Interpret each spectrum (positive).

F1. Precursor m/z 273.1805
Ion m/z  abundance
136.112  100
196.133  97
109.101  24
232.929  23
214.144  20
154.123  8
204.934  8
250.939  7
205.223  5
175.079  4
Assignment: Ion C13H25N2O4+, likely [M+NH4]+ of C13H21NO4; structure open. Confidence 0.94. RT 3.2 min.
Peak assignments: m/z 109.101 C8H13+ | m/z 136.112 C9H14N+ | m/z 154.123 C9H16NO+ | m/z 196.133 C11H18NO2+ (C2H7NO2 lost) | m/z 214.144 C11H20NO3+ (C2H5NO lost)

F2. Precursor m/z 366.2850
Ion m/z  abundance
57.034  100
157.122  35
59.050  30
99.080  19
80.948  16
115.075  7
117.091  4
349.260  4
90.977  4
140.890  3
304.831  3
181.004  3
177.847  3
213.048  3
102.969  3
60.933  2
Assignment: Ion C18H40NO6+, likely [M+NH4]+ of C18H36O6; structure open. Confidence 0.97. RT 3.4 min.
Peak assignments: m/z 57.034 C3H5O+ | m/z 59.050 C3H7O+ | m/z 99.080 C6H11O+ | m/z 115.075 C6H11O2+ | m/z 117.091 C6H13O2+ | m/z 157.122 C9H17O2+ | m/z 349.260 C18H37O6+ (NH3 lost)
Ranked candidates for C18H36O6 [M+NH4]+: C=CCOCC(C)OCC(C)OCC(C)OCC(C)OCC(C)O 0.38 | C=CCOC(C)COC(C)COC(C)COC(C)COC(C)CO 0.17 | CC1COC(C)COC(C)COC(C)COC(C)COC(C)CO1 0.16 | none of these 0.29

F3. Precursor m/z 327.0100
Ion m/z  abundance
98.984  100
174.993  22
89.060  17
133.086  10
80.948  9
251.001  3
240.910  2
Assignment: Composition C9H19Cl3O4P+; not identified further. Likely class: Organic phosphoric acids and derivatives. Confidence 0.98. RT 3.7 min.
Ranked candidates for C9H18Cl3O4P [M+H]+: Tris(1-chloro-2-propyl)phosphate, CC(CCl)OP(=O)(OC(C)CCl)OC(C)CCl 0.28 | bis(1-chloropropan-2-yl) 2-chloropropyl phosphate, CC(Cl)COP(=O)(OC(C)CCl)OC(C)CCl 0.05 | Tris(2-chloropropyl) phosphate, CC(Cl)COP(=O)(OCC(C)Cl)OCC(C)Cl 0.04 | none of these 0.63

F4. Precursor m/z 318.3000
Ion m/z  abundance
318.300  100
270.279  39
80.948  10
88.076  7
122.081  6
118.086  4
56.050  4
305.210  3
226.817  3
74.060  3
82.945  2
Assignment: Composition C18H40NO3+; not identified further. Confidence 0.99. RT 4.0 min.
Peak assignments: m/z 56.050 C3H6N+ | m/z 74.060 C3H8NO+ | m/z 88.076 C4H10NO+ | m/z 118.086 C5H12NO2+ | m/z 122.081 C4H12NO3+ | m/z 270.279 C17H36NO+ (CH4O2 lost) | m/z 318.300 C18H40NO3+ (precursor)
Ranked candidates for C18H39NO3 [M+H]+: N,N-bis(2-hydroxyethyl)tetradecan-1-amine oxide, CCCCCCCCCCCCCC[N+]([O-])(CCO)CCO 0.27 | none of these 0.73

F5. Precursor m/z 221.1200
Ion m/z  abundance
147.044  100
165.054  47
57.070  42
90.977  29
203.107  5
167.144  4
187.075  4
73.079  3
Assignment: Unknown. RT 4.2 min.

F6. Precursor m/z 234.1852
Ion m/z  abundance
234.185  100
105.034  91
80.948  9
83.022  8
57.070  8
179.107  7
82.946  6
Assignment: Composition C15H24NO+; not identified further. Likely class: Benzene and substituted derivatives. Confidence 1.00. RT 4.2 min.
Peak assignments: m/z 57.070 C4H9+ | m/z 105.034 C7H5O+ | m/z 234.185 C15H24NO+ (precursor)

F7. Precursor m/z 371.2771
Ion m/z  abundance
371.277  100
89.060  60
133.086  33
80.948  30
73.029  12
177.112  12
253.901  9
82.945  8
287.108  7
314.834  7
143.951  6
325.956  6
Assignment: Ion C19H40NaO5+, likely [M+Na]+ of C19H40O5; structure open. Likely class: Organooxygen compounds. This ion alone may not settle the call. Confidence 0.91. RT 4.7 min.
Peak assignments: m/z 73.029 C3H5O2+ | m/z 371.277 C19H40NaO5+ (precursor)

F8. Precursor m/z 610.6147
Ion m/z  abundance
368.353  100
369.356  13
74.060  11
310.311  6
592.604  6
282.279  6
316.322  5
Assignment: Ion C39H80NO3+, likely [M+H]+ of C39H79NO3; structure open. Confidence 0.73. RT 6.9 min.
Peak assignments: m/z 74.060 C3H8NO+ | m/z 282.279 C18H36NO+ | m/z 310.311 C20H40NO+ | m/z 316.322 C19H42NO2+ | m/z 368.353 C23H46NO2+ | m/z 592.604 C39H78NO2+ (H2O lost)

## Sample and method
Instrument: Q Exactive
Method: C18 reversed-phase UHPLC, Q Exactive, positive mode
Run type: blank
Project: EMP 500 Metabolomics
Tags: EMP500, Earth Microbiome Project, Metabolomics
